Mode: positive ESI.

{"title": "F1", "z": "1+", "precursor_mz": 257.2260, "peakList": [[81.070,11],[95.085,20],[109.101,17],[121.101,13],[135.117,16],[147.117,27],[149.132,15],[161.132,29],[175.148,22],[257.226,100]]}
Ion formula C19H29+; adduct and structure open. Class: Steroids and steroid derivatives. Retention 307 s.
Peak assignments: 257.226 precursor | 175.148 C13H19+ | 161.132 C12H17+ | 149.132 C11H17+ | 147.117 C11H15+ | 135.117 C10H15+ | 121.101 C9H13+ | 109.101 C8H13+ | 95.085 C7H11+ | 81.070 C6H9+
Possible structures (probability): Androstane-3,17-diol, CC12CCC3C(CCC4CC(O)CCC43C)C1CCC2O as [M+H-2H2O]+ (14%) | CC12CCCC1C1CC=C3CC(O)CCC3(C)C1CC2 as [M+H-H2O]+ (9%) | CC12CCCC=C1CCC1C2CCC2(C)C(O)CCC12 as [M+H-H2O]+ (9%) | other (68%)

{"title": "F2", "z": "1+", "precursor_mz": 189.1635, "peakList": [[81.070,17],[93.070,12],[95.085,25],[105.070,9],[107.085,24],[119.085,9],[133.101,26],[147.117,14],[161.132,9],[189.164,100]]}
Ion formula C14H21+; adduct and structure open. Retention 308 s.
Peak assignments: 189.164 precursor | 161.132 C12H17+ | 147.117 C11H15+ | 133.101 C10H13+ | 119.085 C9H11+ | 107.085 C8H11+ | 105.070 C8H9+ | 95.085 C7H11+ | 93.070 C7H9+ | 81.070 C6H9+

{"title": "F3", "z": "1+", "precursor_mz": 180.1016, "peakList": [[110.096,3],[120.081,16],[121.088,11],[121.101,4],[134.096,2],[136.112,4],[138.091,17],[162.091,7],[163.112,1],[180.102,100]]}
Ion formula C10H14NO2+; adduct and structure open. Retention 308 s.
Peak assignments: 180.102 precursor | 162.091 C10H12NO+ | 138.091 C8H12NO+ | 136.112 C9H14N+ | 134.096 C9H12N+ | 121.101 C9H13+ | 121.088 C8H11N+• | 120.081 C8H10N+ | 110.096 C7H12N+

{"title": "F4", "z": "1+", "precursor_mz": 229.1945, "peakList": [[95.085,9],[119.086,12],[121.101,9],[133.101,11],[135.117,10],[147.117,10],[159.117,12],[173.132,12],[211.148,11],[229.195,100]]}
Ion formula C17H25+; adduct and structure open. Retention 308 s.
Peak assignments: 229.195 precursor | 173.132 C13H17+ | 159.117 C12H15+ | 147.117 C11H15+ | 135.117 C10H15+ | 133.101 C10H13+ | 121.101 C9H13+ | 119.086 C9H11+ | 95.085 C7H11+

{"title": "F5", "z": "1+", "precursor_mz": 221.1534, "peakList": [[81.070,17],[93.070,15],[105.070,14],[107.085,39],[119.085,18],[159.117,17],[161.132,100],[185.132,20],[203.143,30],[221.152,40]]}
Ion formula C14H21O2+; adduct and structure open. Retention 309 s.
Peak assignments: 221.152 precursor | 203.143 C14H19O+ | 185.132 C14H17+ | 161.132 C12H17+ | 159.117 C12H15+ | 119.085 C9H11+ | 107.085 C8H11+ | 105.070 C8H9+ | 93.070 C7H9+ | 81.070 C6H9+

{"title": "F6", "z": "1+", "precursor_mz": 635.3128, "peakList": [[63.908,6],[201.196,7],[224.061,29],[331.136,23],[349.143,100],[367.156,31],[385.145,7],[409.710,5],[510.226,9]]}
Not annotated. Retention 310 s.

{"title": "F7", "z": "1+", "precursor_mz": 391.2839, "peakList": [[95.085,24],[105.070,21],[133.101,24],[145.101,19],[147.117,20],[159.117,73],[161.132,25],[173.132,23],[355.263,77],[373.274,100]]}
Ion formula C24H39O4+; adduct and structure open. Class: Steroids and steroid derivatives. Retention 311 s.
Peak assignments: 373.274 C24H37O3+ | 355.263 C24H35O2+ | 173.132 C13H17+ | 161.132 C12H17+ | 159.117 C12H15+ | 147.117 C11H15+ | 145.101 C11H13+ | 133.101 C10H13+ | 105.070 C8H9+ | 95.085 C7H11+

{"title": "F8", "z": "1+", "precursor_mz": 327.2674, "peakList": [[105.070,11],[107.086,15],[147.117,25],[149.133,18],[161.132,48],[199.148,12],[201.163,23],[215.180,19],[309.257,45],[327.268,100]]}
Ion formula C23H35O+; adduct and structure open. Class: Steroids and steroid derivatives. Retention 312 s.
Peak assignments: 327.268 precursor | 309.257 C23H33+ | 215.180 C16H23+ | 201.163 C15H21+ | 199.148 C15H19+ | 161.132 C12H17+ | 149.133 C11H17+ | 147.117 C11H15+ | 107.086 C8H11+ | 105.070 C8H9+
Possible structures for C23H34O [M+H]+ (probability): C=C1C=CCC23CCC4C(CCC5CC(O)CCC54C)C2CCC13 (7%) | C#CC(C)C1CCC2C3CC=C4CC(O)CCC4(C)C3CCC12C (6%) | CC1CC(O)CC2CCC3=C4CCC5CCCCC5C4=CCC3C12 (3%) | other (84%)

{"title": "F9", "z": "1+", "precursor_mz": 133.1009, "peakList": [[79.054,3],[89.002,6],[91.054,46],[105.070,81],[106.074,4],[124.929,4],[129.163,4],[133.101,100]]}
Ion formula C10H13+; adduct and structure open. Retention 316 s.
Peak assignments: 133.101 precursor | 105.070 C8H9+ | 91.054 C7H7+ | 79.054 C6H7+

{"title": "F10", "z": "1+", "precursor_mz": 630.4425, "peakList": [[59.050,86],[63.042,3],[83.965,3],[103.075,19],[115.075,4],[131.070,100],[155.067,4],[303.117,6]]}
Likely formula C30H60O12 ([M+NH4]+, ion C30H64NO12+). Retention 317 s.
Peak assignments: 131.070 C6H11O3+ | 103.075 C5H11O2+ | 59.050 C3H7O+
Possible structures for C30H60O12 [M+NH4]+ (probability): CC(O)COC(C)COC(C)COC(C)COC(C)COC(C)COC(C)COC(C)COC(C)COC(C)C(=O)O (in silico) (11%) | CC(O)COC(C)COC(C)COC(C)COC(C)COC(C)COC(C)COC(C)COC(C)COCCC(=O)O (4%) | other (85%)

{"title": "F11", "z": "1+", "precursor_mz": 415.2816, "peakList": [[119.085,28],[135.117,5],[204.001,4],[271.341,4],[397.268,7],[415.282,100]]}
Ion formula C24H40NaO4+; adduct and structure open. Retention 319 s.
Peak assignments: 415.282 precursor | 135.117 C10H15+ | 119.085 C9H11+
Possible structures for C24H40O4 [M+Na]+ (probability): Proctorione C, CCCCCCC=CCCCCCCCCCC(=O)C1=C(O)C(O)CCC1=O (11%) | other (89%)

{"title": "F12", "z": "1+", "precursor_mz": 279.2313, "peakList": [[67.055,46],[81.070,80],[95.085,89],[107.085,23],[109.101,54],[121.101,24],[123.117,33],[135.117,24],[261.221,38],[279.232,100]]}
Ion formula C18H31O2+; adduct and structure open. Class: Fatty Acyls. Retention 319 s.
Peak assignments: 279.232 precursor | 261.221 C18H29O+ | 135.117 C10H15+ | 123.117 C9H15+ | 121.101 C9H13+ | 109.101 C8H13+ | 107.085 C8H11+ | 95.085 C7H11+ | 81.070 C6H9+ | 67.055 C5H7+

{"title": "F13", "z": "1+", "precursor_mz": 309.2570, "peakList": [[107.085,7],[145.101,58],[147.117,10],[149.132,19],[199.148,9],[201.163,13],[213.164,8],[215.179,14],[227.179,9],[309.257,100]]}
Ion formula C23H33+; adduct and structure open. May be an in-source fragment. Retention 323 s.
Peak assignments: 309.257 precursor | 227.179 C17H23+ | 215.179 C16H23+ | 213.164 C16H21+ | 201.163 C15H21+ | 199.148 C15H19+ | 149.132 C11H17+ | 147.117 C11H15+ | 145.101 C11H13+ | 107.085 C8H11+

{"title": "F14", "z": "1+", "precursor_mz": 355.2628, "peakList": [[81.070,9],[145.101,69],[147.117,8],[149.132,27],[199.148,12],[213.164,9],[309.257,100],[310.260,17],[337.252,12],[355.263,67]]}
Ion formula C24H35O2+; adduct and structure open. Class: Steroids and steroid derivatives. Retention 325 s.
Peak assignments: 355.263 precursor | 337.252 C24H33O+ | 309.257 C23H33+ | 213.164 C16H21+ | 199.148 C15H19+ | 149.132 C11H17+ | 147.117 C11H15+ | 145.101 C11H13+ | 81.070 C6H9+

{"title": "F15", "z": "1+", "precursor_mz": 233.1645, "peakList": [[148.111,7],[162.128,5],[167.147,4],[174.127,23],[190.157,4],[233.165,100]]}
Ion formula C14H21N2O+; adduct and structure open. Retention 328 s.
Peak assignments: 233.165 precursor | 174.127 C12H16N+ | 162.128 C11H16N+ | 148.111 C10H14N+

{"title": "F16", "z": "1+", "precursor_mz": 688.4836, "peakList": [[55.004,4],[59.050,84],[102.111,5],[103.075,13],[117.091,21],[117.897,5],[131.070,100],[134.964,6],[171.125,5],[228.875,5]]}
Likely formula C33H66O13 ([M+NH4]+, ion C33H70NO13+). Retention 333 s.
Peak assignments: 131.070 C6H11O3+ | 117.091 C6H13O2+ | 103.075 C5H11O2+ | 59.050 C3H7O+
Possible structures for C33H66O13 [M+NH4]+ (probability): CC(O)COC(C)COC(C)COC(C)COC(C)COC(C)COC(C)COC(C)COC(C)COC(C)COC(C)C(=O)O (in silico) (10%) | CC(O)COC(C)COC(C)COC(C)COC(C)COC(C)COC(C)COC(C)COC(C)COC(C)COCCC(=O)O (8%) | other (82%)

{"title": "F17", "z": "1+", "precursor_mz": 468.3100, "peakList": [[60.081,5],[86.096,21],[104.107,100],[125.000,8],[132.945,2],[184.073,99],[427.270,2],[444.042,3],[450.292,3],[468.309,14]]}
Level 3: LPC 14:0 | C22H46NO7P | [M+H]+. Retention 337 s.
Peak assignments: 468.309 precursor | 184.073 C5H15NO4P+ | 125.000 C2H6O4P+ | 104.107 C5H14NO+ | 86.096 C5H12N+ | 60.081 C3H10N+

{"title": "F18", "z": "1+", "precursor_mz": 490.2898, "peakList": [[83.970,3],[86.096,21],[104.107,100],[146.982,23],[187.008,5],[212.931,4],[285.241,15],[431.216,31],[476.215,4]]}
C22H46NO7P, seen as [M+Na]+: LPC 14:0. Belongs to lysophosphatidylcholine. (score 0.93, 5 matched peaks). Retention 339 s.
Peak assignments: 431.216 C19H37NaO7P+ | 146.982 C2H5NaO4P+ | 104.107 C5H14NO+ | 86.096 C5H12N+

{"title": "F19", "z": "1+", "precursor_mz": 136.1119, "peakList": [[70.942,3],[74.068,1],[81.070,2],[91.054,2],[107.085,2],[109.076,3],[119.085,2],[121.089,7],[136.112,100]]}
Ion formula C9H14N+; adduct and structure open. Retention 339 s.
Peak assignments: 136.112 precursor | 121.089 C8H11N+• | 119.085 C9H11+ | 107.085 C8H11+ | 91.054 C7H7+ | 81.070 C6H9+

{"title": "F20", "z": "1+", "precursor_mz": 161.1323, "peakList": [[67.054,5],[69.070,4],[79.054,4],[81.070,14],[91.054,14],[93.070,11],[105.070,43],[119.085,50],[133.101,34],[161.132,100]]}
Ion formula C12H17+; adduct and structure open. Retention 344 s.
Peak assignments: 161.132 precursor | 133.101 C10H13+ | 119.085 C9H11+ | 105.070 C8H9+ | 93.070 C7H9+ | 91.054 C7H7+ | 81.070 C6H9+ | 79.054 C6H7+ | 69.070 C5H9+ | 67.054 C5H7+

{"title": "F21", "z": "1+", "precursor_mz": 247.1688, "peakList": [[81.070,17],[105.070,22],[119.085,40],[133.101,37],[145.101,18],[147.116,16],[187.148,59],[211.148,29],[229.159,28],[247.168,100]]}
Ion formula C16H23O2+; adduct and structure open. Retention 345 s.
Peak assignments: 247.168 precursor | 229.159 C16H21O+ | 211.148 C16H19+ | 187.148 C14H19+ | 147.116 C11H15+ | 145.101 C11H13+ | 133.101 C10H13+ | 119.085 C9H11+ | 105.070 C8H9+ | 81.070 C6H9+

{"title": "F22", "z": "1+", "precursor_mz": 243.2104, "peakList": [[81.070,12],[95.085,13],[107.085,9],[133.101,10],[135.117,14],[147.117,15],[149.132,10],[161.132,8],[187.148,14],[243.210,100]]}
Ion formula C18H27+; adduct and structure open. Retention 345 s.
Peak assignments: 243.210 precursor | 187.148 C14H19+ | 161.132 C12H17+ | 149.132 C11H17+ | 147.117 C11H15+ | 135.117 C10H15+ | 133.101 C10H13+ | 107.085 C8H11+ | 95.085 C7H11+ | 81.070 C6H9+

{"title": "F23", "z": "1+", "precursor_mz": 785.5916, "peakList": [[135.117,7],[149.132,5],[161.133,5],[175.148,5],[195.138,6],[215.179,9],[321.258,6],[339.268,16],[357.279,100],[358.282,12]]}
Ion formula C48H81O8+; adduct and structure open. Class: Steroids and steroid derivatives. Retention 345 s.
Peak assignments: 357.279 C24H37O2+ | 339.268 C24H35O+ | 321.258 C24H33+ | 215.179 C16H23+ | 195.138 C12H19O2+ | 175.148 C13H19+ | 161.133 C12H17+ | 149.132 C11H17+ | 135.117 C10H15+
Possible structures for C24H40O4 [2M+H]+ (probability): Deoxycholic acid, CC(CCC(=O)O)C1CCC2C3CCC4CC(O)CCC4(C)C3CC(O)C12C (30%) | ChenoDeoxyCholic acid, CC(CCC(=O)O)C1CCC2C3C(O)CC4CC(O)CCC4(C)C3CCC12C (13%) | Hyodeoxycholic acid, CC(CCC(=O)O)C1CCC2C3CC(O)C4CC(O)CCC4(C)C3CCC12C (5%) | CC(CCC(=O)O)C1CCC2C3CCC4CC(O)CCC4(C)C3C(O)CC12C (4%) | 1beta,3alpha-Dihydroxy-5beta-cholan-24-oic Acid, CC(CCC(=O)O)C1CCC2C3CCC4CC(O)CC(O)C4(C)C3CCC12C (3%) | other (45%)

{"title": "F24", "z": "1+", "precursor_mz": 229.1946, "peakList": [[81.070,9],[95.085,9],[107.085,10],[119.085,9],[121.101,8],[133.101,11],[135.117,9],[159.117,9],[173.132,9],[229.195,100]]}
Ion formula C17H25+; adduct and structure open. Retention 347 s.
Peak assignments: 229.195 precursor | 173.132 C13H17+ | 159.117 C12H15+ | 135.117 C10H15+ | 133.101 C10H13+ | 121.101 C9H13+ | 119.085 C9H11+ | 107.085 C8H11+ | 95.085 C7H11+ | 81.070 C6H9+

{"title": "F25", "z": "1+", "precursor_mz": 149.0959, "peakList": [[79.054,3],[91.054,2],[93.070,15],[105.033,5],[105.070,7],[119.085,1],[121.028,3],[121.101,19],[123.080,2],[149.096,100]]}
Ion formula C10H13O+; adduct and structure open. Retention 350 s.
Peak assignments: 149.096 precursor | 123.080 C8H11O+ | 121.101 C9H13+ | 119.085 C9H11+ | 105.070 C8H9+ | 105.033 C7H5O+ | 93.070 C7H9+ | 91.054 C7H7+ | 79.054 C6H7+

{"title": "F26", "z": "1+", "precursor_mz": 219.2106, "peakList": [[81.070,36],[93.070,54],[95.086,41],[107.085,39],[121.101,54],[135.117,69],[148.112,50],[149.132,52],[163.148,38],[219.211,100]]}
Ion formula C16H27+; adduct and structure open. Retention 369 s.
Peak assignments: 219.211 precursor | 163.148 C12H19+ | 149.132 C11H17+ | 135.117 C10H15+ | 121.101 C9H13+ | 107.085 C8H11+ | 95.086 C7H11+ | 93.070 C7H9+ | 81.070 C6H9+

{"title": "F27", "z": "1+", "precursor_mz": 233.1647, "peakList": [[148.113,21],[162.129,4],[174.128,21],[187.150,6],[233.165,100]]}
Ion formula C14H21N2O+; adduct and structure open. Retention 374 s.
Peak assignments: 233.165 precursor | 174.128 C12H16N+ | 162.129 C11H16N+ | 148.113 C10H14N+

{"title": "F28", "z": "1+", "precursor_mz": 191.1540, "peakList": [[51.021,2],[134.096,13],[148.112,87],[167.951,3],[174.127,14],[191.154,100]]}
Likely formula C12H18N2 ([M+H]+, ion C12H19N2+). Retention 374 s.
Peak assignments: 191.154 precursor | 174.127 C12H16N+ | 148.112 C10H14N+ | 134.096 C9H12N+

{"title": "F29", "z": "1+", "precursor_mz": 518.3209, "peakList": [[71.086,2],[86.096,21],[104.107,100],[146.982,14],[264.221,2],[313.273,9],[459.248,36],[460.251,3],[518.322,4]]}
LPC 16:0, C24H50NO7P, [M+Na]+ (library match). Class: lysophosphatidylcholine. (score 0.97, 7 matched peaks). Retention 375 s.
Peak assignments: 518.322 precursor | 459.248 C21H41NaO7P+ | 313.273 C19H37O3+ | 146.982 C2H5NaO4P+ | 104.107 C5H14NO+ | 86.096 C5H12N+ | 71.086 C5H11+

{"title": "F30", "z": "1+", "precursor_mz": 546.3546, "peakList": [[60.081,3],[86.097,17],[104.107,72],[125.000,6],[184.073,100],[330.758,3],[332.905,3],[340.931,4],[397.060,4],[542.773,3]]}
[M+H]+ of LPC 20:3, C28H52NO7P (rule-based lipid annotation). Retention 376 s.
Peak assignments: 184.073 C5H15NO4P+ | 125.000 C2H6O4P+ | 104.107 C5H14NO+ | 86.097 C5H12N+

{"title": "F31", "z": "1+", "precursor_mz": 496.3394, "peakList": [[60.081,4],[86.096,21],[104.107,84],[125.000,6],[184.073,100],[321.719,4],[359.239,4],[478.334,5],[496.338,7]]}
Lipid: LPC 16:0 (C24H50NO7P, [M+H]+). Retention 379 s.
Peak assignments: 496.338 precursor | 184.073 C5H15NO4P+ | 125.000 C2H6O4P+ | 104.107 C5H14NO+ | 86.096 C5H12N+ | 60.081 C3H10N+

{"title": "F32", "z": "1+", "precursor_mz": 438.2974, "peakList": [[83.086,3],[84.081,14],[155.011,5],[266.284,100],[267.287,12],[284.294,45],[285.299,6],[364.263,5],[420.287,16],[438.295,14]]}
C21H44NO6P, seen as [M+H]+: LPE O-16:1. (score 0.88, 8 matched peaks). Retention 382 s.
Peak assignments: 438.295 precursor | 420.287 C21H43NO5P+ | 284.294 C18H38NO+ | 266.284 C18H36N+ | 155.011 C3H8O5P+ | 84.081 C5H10N+ | 83.086 C6H11+

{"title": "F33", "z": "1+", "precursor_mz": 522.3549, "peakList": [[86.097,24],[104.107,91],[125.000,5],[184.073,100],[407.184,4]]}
Level 3: LPC 18:1 | C26H52NO7P | [M+H]+. Retention 383 s.
Peak assignments: 184.073 C5H15NO4P+ | 125.000 C2H6O4P+ | 104.107 C5H14NO+ | 86.097 C5H12N+

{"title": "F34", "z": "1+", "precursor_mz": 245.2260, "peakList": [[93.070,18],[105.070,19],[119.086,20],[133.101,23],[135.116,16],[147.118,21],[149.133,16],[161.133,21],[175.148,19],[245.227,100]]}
Ion formula C18H29+; adduct and structure open. Retention 386 s.
Peak assignments: 245.227 precursor | 175.148 C13H19+ | 161.133 C12H17+ | 149.133 C11H17+ | 147.118 C11H15+ | 135.116 C10H15+ | 133.101 C10H13+ | 119.086 C9H11+ | 105.070 C8H9+ | 93.070 C7H9+
Possible structures for C18H30O [M+H-H2O]+ (probability): octadeca-7,9,12,15-tetraen-6-ol, CCC=CCC=CCC=CC=CC(O)CCCCC (26%) | octadeca-3,6,10,12-tetraen-9-ol, CCC=CCC=CCC(O)C=CC=CCCCCC (6%) | octadeca-4,6,9,12-tetraen-3-ol, CCCCCC=CCC=CCC=CC=CC(O)CC (4%) | other (64%)

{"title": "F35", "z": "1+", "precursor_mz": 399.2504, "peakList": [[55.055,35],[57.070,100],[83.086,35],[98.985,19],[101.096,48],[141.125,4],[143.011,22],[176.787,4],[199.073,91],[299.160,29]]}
[M+H]+ of C18H39O7P: Tri(butoxyethyl)phosphate, CCCCOCCOP(=O)(OCCOCCCC)OCCOCCCC. Retention 391 s.
Peak assignments: 199.073 C6H16O5P+ | 143.011 C2H8O5P+ | 101.096 C6H13O+ (piece *CCOCCCC) | 98.985 H4O4P+ | 83.086 C6H11+ | 57.070 C4H9+ (piece *CCCC) | 55.055 C4H7+
Possible structures for C18H39O7P [M+H]+ (probability): Tri(butoxyethyl)phosphate, CCCCOCCOP(=O)(OCCOCCCC)OCCOCCCC (97%) | other (3%)

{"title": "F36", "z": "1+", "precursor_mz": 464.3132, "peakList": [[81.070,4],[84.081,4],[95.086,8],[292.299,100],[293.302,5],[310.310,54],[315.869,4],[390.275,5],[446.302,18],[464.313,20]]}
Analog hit: LPE O-16:1 | [M+H]+ | delta +26.0157 | +C2H2. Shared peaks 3, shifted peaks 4. That gives C23H46NO6P ([M+H]+). Suggests C2H2 more (two carbons and a double bond). The formula is firmer than the structure. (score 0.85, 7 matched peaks). Retention 391 s.
Peak assignments: 464.313 precursor | 446.302 C23H45NO5P+ | 310.310 C20H40NO+ | 292.299 C20H38N+ | 95.086 C7H11+ | 84.081 C5H10N+ | 81.070 C6H9+

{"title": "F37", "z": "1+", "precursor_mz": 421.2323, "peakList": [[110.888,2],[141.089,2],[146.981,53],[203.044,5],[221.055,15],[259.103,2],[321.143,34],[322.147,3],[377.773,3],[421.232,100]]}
Likely formula C18H39O7P ([M+Na]+, ion C18H39NaO7P+). Class: Organic phosphoric acids and derivatives. Retention 392 s.
Peak assignments: 421.232 precursor | 321.143 C12H27NaO6P+ | 221.055 C6H15NaO5P+ | 203.044 C6H13NaO4P+ | 146.981 C2H5NaO4P+ | 141.089 C6H14NaO2+
Possible structures for C18H39O7P [M+Na]+ (probability): Tri(butoxyethyl)phosphate, CCCCOCCOP(=O)(OCCOCCCC)OCCOCCCC (17%) | other (83%)

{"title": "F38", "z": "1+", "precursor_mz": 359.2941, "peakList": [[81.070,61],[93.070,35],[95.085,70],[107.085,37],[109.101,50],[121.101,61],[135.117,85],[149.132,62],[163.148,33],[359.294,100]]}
Lithocholic acid, C24H40O3, [M+H-H2O]+, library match (level 2). SMILES CC(CCC(=O)O)C1CCC2C3CCC4CC(O)CCC4(C)C3CCC12C. (Lipids and lipid-like molecules > Steroids and steroid derivatives). Retention 396 s.
Peak assignments: 359.294 precursor | 163.148 C12H19+ | 149.132 C11H17+ | 135.117 C10H15+ | 121.101 C9H13+ | 109.101 C8H13+ | 107.085 C8H11+ | 95.085 C7H11+ | 93.070 C7H9+ | 81.070 C6H9+

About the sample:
Organism: Rattus
Mass spectrometer: Q Exactive
Preparation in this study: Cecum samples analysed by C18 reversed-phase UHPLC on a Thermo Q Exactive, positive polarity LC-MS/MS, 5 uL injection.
Material: cecum
Method: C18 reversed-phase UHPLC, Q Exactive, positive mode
Title: SEED - Rat Cecum
Tags: SEED, CMI, rat, cecum
